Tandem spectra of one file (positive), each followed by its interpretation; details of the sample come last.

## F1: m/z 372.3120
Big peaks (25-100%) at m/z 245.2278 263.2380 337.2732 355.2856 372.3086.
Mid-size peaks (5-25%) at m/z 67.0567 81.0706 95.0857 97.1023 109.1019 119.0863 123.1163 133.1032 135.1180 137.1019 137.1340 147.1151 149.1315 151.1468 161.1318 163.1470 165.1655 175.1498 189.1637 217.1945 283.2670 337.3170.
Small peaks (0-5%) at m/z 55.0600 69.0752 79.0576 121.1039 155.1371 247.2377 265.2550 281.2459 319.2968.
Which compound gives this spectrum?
The ion is C21H42NO4+. Likely class: Fatty Acyls. (p = 1.00). It comes off at 2.3 min.
Peaks: 81.0706: C6H9+ | 95.0857: C7H11+ | 97.1023: C7H13+ | 109.1019: C8H13+ | 119.0863: C9H11+ | 123.1163: C9H15+ | 135.1180: C10H15+ | 189.1637: C14H21+ | 245.2278: C18H29+ | 263.2380: C18H31O+ | 337.2732: C21H37O3+ | 355.2856: C21H39O4+ | 372.3086: C21H42NO4+ precursor

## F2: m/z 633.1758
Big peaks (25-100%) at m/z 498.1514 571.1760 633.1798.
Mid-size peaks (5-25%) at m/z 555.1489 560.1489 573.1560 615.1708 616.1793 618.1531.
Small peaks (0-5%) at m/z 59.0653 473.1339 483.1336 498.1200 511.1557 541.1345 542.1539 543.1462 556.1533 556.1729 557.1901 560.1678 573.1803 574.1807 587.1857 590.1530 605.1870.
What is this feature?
C30H27ClFN8O5+ fits the precursor and fragments; [M+H]+ of C30H26ClFN8O5. Structure not assigned. It comes off at 2.8 min.
Peaks: 542.1539: C28H22ClFN7O2+ | 555.1489: C28H21ClFN8O2+ | 556.1729: C28H23FN7O5+ | 573.1560: C28H23ClFN8O3+ | 574.1807: C29H26ClFN7O3+ | 605.1870: C29H27ClFN8O4+ | 615.1708: C30H25ClFN8O4+ | 616.1793: C30H26ClFN8O4+• | 618.1531: C29H24ClFN8O5+• | 633.1798: C30H27ClFN8O5+ precursor

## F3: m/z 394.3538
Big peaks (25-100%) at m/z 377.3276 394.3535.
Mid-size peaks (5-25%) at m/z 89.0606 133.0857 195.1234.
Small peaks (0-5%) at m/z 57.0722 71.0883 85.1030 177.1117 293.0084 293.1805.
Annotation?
Likely formula C21H44O5 ([M+NH4]+, ion C21H48NO5+). Likely class: Organooxygen compounds. (p = 0.91). It comes off at 1.8 min.
Ranked candidates for C21H44O5 [M+NH4]+: 2-[2-[2-(2-tridecoxyethoxy)ethoxy]ethoxy]ethanol, CCCCCCCCCCCCCOCCOCCOCCOCCO: 0.26 | 2-[2-[2-[2-(11-methyldodecoxy)ethoxy]ethoxy]ethoxy]ethanol, CC(C)CCCCCCCCCCOCCOCCOCCOCCO: 0.03 | other: 0.71
Peaks: 195.1234: C8H19O5+ | 377.3276: C21H45O5+ | 394.3535: C21H48NO5+ precursor

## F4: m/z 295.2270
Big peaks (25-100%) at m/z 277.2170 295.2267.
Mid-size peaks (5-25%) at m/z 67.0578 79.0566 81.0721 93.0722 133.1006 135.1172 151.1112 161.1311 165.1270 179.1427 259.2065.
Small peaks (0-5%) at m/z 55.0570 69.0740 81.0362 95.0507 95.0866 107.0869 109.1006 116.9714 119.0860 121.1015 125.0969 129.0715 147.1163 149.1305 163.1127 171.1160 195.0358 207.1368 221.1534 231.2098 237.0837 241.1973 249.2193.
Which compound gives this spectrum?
Likely formula C18H30O3 ([M+H]+, ion C18H31O3+). (p = 0.94). It comes off at 0.8 min.
Peaks: 95.0866: C7H11+ | 133.1006: C10H13+ | 135.1172: C10H15+ | 147.1163: C11H15+ | 151.1112: C10H15O+ | 165.1270: C11H17O+ | 179.1427: C12H19O+ | 259.2065: C18H27O+ | 277.2170: C18H29O2+ | 295.2267: C18H31O3+ precursor

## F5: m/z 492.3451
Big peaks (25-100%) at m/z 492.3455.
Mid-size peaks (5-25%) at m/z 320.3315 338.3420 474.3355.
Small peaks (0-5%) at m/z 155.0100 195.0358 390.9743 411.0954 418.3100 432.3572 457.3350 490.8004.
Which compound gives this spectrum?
The ion is C25H51NO6P+. Likely class: Glycerophospholipids. (p = 1.00). It comes off at 3.0 min.
Peaks: 155.0100: C3H8O5P+ | 320.3315: C22H42N+ | 338.3420: C22H44NO+ | 418.3100: C22H45NO4P+ | 474.3355: C25H49NO5P+ | 492.3455: C25H51NO6P+ precursor

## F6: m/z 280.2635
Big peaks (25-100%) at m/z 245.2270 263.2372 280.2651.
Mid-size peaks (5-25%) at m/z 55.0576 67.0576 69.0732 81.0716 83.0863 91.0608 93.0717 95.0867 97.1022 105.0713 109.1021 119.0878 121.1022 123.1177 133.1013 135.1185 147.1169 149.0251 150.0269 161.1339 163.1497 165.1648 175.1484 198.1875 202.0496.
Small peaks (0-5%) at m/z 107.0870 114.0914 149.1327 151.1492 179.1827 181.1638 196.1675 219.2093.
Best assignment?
The ion is C18H34NO+. (p = 0.96). It comes off at 2.1 min.
Peaks: 83.0863: C6H11+ | 95.0867: C7H11+ | 97.1022: C7H13+ | 109.1021: C8H13+ | 114.0914: C6H12NO+ | 121.1022: C9H13+ | 123.1177: C9H15+ | 133.1013: C10H13+ | 147.1169: C11H15+ | 149.1327: C11H17+ | 151.1492: C11H19+ | 165.1648: C12H21+ | 245.2270: C18H29+ | 263.2372: C18H31O+ | 280.2651: C18H34NO+ precursor

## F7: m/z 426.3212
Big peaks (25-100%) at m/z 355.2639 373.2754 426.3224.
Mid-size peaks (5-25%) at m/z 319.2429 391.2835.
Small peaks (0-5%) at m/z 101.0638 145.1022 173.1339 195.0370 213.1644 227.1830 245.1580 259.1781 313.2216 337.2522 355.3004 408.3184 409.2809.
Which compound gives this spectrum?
C24H40O5, seen as [M+NH4]+. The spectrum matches cholic acid, OC1CCC2(C)C(C1)CC(O)C1C2CC(O)C2(C)C(C(C)CCC(=O)O)CCC12 (MSI level 2). It comes off at 0.5 min.
Peaks: 145.1022: C11H13+ | 173.1339: C13H17+ | 213.1644: C16H21+ | 337.2522: C24H33O+ | 355.2639: C24H35O2+ | 373.2754: C24H37O3+ | 391.2835: C24H39O4+ | 426.3224: C24H44NO5+ precursor

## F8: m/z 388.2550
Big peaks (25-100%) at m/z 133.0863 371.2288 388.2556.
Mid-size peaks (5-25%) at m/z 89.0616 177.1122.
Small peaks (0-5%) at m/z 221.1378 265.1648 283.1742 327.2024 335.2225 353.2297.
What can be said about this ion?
Best structure, with high confidence: Octaethylene glycol, OCCOCCOCCOCCOCCOCCOCCOCCO (C16H34O9, [M+NH4]+). Likely class: Organooxygen compounds. (p = 0.91). It comes off at 0.4 min.
Ranked candidates for C16H34O9 [M+NH4]+: Octaethylene glycol, OCCOCCOCCOCCOCCOCCOCCOCCO: 0.91 | other: 0.09
Peaks: 133.0863: C6H13O3+ (*CCOCCOCCO) | 177.1122: C8H17O4+ (*CCOCCOCCOCCO) | 327.2024: C14H31O8+ (*OCCOCCOCCOCCOCCOCCOCCO) | 371.2288: C16H35O9+ | 388.2556: C16H38NO9+ precursor

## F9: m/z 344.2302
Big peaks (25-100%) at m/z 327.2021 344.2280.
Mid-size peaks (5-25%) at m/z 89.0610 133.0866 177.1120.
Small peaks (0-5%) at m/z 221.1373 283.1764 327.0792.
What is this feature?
Best structure, with high confidence: heptaethylene glycol, OCCOCCOCCOCCOCCOCCOCCO (C14H30O8, [M+NH4]+). Likely class: Organooxygen compounds. (p = 0.96). It comes off at 0.4 min.
Ranked candidates for C14H30O8 [M+NH4]+: heptaethylene glycol, OCCOCCOCCOCCOCCOCCOCCO: 0.96 | other: 0.04
Peaks: 133.0866: C6H13O3+ (*CCOCCOCCO) | 177.1120: C8H17O4+ (*CCOCCOCCOCCO) | 327.2021: C14H31O8+ | 344.2280: C14H34NO8+ precursor

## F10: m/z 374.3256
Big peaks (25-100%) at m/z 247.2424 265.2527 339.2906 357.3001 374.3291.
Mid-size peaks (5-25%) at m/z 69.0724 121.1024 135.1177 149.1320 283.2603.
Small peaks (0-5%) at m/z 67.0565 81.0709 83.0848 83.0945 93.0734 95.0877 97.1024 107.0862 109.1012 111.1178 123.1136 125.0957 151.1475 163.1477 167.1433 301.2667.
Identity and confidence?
Lipid MG 18:1 (C21H40O4, [M+NH4]+); chains and positions are not fixed. (p = 0.91). It comes off at 2.9 min.
Peaks: 83.0848: C6H11+ | 97.1024: C7H13+ | 121.1024: C9H13+ | 135.1177: C10H15+ | 149.1320: C11H17+ | 247.2424: C18H31+ | 265.2527: C18H33O+ | 339.2906: C21H39O3+ | 357.3001: C21H41O4+ | 374.3291: C21H44NO4+ precursor

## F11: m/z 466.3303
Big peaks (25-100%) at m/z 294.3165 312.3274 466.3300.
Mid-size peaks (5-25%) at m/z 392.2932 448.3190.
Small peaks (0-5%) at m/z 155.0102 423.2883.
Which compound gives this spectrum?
The ion is C23H49NO6P+. Likely class: Glycerophospholipids. (p = 1.00). It comes off at 2.8 min.
Peaks: 155.0102: C3H8O5P+ | 294.3165: C20H40N+ | 312.3274: C20H42NO+ | 392.2932: C20H43NO4P+ | 423.2883: C21H44O6P+ | 448.3190: C23H47NO5P+ | 466.3300: C23H49NO6P+ precursor

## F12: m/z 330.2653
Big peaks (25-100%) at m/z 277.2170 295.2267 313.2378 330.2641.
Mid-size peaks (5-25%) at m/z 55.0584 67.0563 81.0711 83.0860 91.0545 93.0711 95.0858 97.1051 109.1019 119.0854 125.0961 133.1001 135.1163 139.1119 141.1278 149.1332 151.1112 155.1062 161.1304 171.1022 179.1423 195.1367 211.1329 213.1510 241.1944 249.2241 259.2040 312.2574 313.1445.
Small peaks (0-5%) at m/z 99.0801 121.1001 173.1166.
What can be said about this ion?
The ion is C18H36NO4+. (p = 1.00). It comes off at 0.6 min.
Peaks: 81.0711: C6H9+ | 83.0860: C6H11+ | 91.0545: C7H7+ | 93.0711: C7H9+ | 95.0858: C7H11+ | 99.0801: C6H11O+ | 109.1019: C8H13+ | 119.0854: C9H11+ | 125.0961: C8H13O+ | 135.1163: C10H15+ | 139.1119: C9H15O+ | 141.1278: C9H17O+ | 149.1332: C11H17+ | 151.1112: C10H15O+ | 155.1062: C9H15O2+ | 171.1022: C9H15O3+ | 277.2170: C18H29O2+ | 295.2267: C18H31O3+ | 313.2378: C18H33O4+ | 330.2641: C18H36NO4+ precursor

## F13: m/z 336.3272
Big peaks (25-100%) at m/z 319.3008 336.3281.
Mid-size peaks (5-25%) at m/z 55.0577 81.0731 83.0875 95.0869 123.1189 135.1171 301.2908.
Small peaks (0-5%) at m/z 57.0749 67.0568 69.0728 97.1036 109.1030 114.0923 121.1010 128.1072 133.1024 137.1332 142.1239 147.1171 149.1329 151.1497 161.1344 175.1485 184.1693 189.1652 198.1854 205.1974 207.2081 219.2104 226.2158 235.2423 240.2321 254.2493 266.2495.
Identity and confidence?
The ion is C22H42NO+. (p = 0.99). It comes off at 3.8 min.
Peaks: 121.1010: C9H13+ | 133.1024: C10H13+ | 135.1171: C10H15+ | 137.1332: C10H17+ | 149.1329: C11H17+ | 175.1485: C13H19+ | 240.2321: C15H30NO+ | 254.2493: C16H32NO+ | 301.2908: C22H37+ | 319.3008: C22H39O+ | 336.3281: C22H42NO+ precursor

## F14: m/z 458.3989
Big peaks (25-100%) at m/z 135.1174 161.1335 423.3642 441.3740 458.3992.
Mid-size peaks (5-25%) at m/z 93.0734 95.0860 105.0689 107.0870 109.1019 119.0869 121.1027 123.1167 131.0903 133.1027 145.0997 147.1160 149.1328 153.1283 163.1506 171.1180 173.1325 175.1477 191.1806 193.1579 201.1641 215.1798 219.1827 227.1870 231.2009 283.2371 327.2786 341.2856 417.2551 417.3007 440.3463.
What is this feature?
Likely formula C30H48O2 ([M+NH4]+, ion C30H52NO2+). (p = 0.91). It comes off at 4.3 min.
Peaks: 95.0860: C7H11+ | 109.1019: C8H13+ | 123.1167: C9H15+ | 135.1174: C10H15+ | 149.1328: C11H17+ | 153.1283: C10H17O+ | 161.1335: C12H17+ | 171.1180: C13H15+ | 173.1325: C13H17+ | 175.1477: C13H19+ | 191.1806: C14H23+ | 201.1641: C15H21+ | 215.1798: C16H23+ | 341.2856: C24H37O+ | 423.3642: C30H47O+ | 441.3740: C30H49O2+ | 458.3992: C30H52NO2+ precursor

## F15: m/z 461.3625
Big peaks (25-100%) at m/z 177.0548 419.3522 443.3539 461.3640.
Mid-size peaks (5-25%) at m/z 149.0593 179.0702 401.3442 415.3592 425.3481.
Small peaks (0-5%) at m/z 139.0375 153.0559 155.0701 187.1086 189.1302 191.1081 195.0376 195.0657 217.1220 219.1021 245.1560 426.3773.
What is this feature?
The ion is C29H49O4+. (p = 0.99). It comes off at 4.4 min.
Peaks: 149.0593: C9H9O2+ | 153.0559: C8H9O3+ | 177.0548: C10H9O3+ | 179.0702: C10H11O3+ | 401.3442: C27H45O2+ | 415.3592: C28H47O2+ | 419.3522: C27H47O3+ | 443.3539: C29H47O3+ | 461.3640: C29H49O4+ precursor

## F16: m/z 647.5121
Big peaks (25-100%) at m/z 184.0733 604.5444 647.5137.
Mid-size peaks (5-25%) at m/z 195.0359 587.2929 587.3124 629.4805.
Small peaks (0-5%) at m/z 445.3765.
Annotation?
Level 3: SM 30:1;O2 | C35H71N2O6P | [M+H]+. It comes off at 4.3 min.
Peaks: 184.0733: C5H15NO4P+ | 647.5137: C35H72N2O6P+ precursor

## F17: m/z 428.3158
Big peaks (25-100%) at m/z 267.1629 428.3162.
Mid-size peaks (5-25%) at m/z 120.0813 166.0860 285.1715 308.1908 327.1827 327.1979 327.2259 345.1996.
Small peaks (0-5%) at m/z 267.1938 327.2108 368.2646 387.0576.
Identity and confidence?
Likely formula C27H41NO3 ([M+H]+, ion C27H42NO3+). Likely class: Carboxylic acids and derivatives. (p = 0.91). It comes off at 1.4 min.
Peaks: 120.0813: C8H10N+ | 166.0860: C9H12NO2+ | 267.1629: C18H21NO+• | 327.1979: C21H27O3+ | 428.3162: C27H42NO3+ precursor

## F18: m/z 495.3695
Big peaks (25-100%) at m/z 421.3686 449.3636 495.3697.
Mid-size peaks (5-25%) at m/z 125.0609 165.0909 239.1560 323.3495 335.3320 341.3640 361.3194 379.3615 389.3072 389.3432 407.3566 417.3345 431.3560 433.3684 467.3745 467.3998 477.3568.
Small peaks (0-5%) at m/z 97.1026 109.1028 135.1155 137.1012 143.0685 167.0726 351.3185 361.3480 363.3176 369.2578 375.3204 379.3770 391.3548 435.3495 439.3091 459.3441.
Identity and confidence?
The ion is C29H51O6+. (p = 0.94). It comes off at 3.8 min.
Ranked candidates for C29H50O6 [M+H]+: 28-homobrassinolide, CCC(C(C)C)C(O)C(O)C(C)C1CCC2C3COC(=O)C4CC(O)C(O)CC4(C)C3CCC12C: 0.07 | CCC(C(C)C)C(O)C(O)C(C)C1CCC2C3CC(=O)C4(O)CC(O)C(O)CC4(C)C3CCC12C: 0.05 | other: 0.88
Peaks: 125.0609: C7H9O2+ | 165.0909: C10H13O2+ | 335.3320: C23H43O+ | 361.3480: C25H45O+ | 389.3072: C25H41O3+ | 389.3432: C26H45O2+ | 421.3686: C27H49O3+ | 433.3684: C28H49O3+ | 435.3495: C27H47O4+ | 449.3636: C28H49O4+ | 467.3745: C28H51O5+ | 477.3568: C29H49O5+ | 495.3697: C29H51O6+ precursor

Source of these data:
Source given for the study: Homo sapiens/Rattus norvegicus
Sample metadata: method: QTOF positive mode
Title: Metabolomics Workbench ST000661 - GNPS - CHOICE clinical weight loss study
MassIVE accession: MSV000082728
